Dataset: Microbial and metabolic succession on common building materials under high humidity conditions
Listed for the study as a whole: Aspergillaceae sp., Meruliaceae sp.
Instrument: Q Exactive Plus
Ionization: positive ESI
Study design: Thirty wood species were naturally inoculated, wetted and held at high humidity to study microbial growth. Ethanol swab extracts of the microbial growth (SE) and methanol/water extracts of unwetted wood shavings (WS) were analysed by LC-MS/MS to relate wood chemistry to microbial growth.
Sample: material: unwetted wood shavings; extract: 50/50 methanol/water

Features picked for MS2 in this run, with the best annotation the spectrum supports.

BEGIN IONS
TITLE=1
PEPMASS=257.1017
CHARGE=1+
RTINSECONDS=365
63.9640 4
107.0487 10 C7H7O+
119.0492 10 C8H7O+
123.0437 14 C7H7O2+
137.0595 100 C8H9O2+
147.0435 23 C9H7O2+
163.0755 7 C10H11O2+ loss of C2H6O4
168.0418 8
END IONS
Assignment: Ion formula probably C12H17O6+. (p = 0.85).
Ranked candidates for C12H16O6 [M+H]+: CCOC(=O)C1=C(C)OC2(O)CC1C1COC2O1 (20%) | Berfussinol, COC(=O)C(CO)c1cc(OC)c(O)c(OC)c1 (5%) | none of these (75%)

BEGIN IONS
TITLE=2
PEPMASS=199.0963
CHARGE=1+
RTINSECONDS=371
55.9345 4
69.0698 25 C5H9+
70.9578 7
74.0962 5
81.0698 4
89.9397 4
91.0541 7 C7H7+
93.0698 16 C7H9+
95.0854 3
96.9608 11
107.9504 4
111.1166 9 C8H15+ loss of C2O4
117.9346 11
121.0646 24 C8H9O+ loss of C2H6O3
128.9505 56
135.9453 8
138.0674 4
149.0594 6 C9H9O2+ loss of CH6O2
158.9603 10
166.0621 8
181.0856 100 C10H13O3+ loss of H2O
182.0892 8
END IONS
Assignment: Ion C10H15O4+, likely [M+H]+ of C10H14O4; structure open. Likely class: Phenols. (p = 0.99)

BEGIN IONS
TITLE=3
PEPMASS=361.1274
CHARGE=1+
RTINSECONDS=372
131.0494 4 C9H7O+
137.0590 28 C8H9O2+
149.0596 13 C9H9O2+
163.0753 21 C10H11O2+
168.8087 4
183.0788 5
211.0750 7 C14H11O2+
221.0600 5
222.0659 4
237.0910 19 C16H13O2+
239.0706 4 C15H11O3+
243.1005 4
250.7314 3
265.0854 7 C17H13O3+ loss of C2H8O4
271.0956 100 C16H15O4+ loss of C3H6O3
272.1030 34 C16H16O4+•
281.3447 4
297.1126 6 C18H17O4+ loss of CH2O2 + H2O
END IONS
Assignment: Ion C19H21O7+, likely [M+H]+ of C19H20O7; structure open. (p = 0.72)
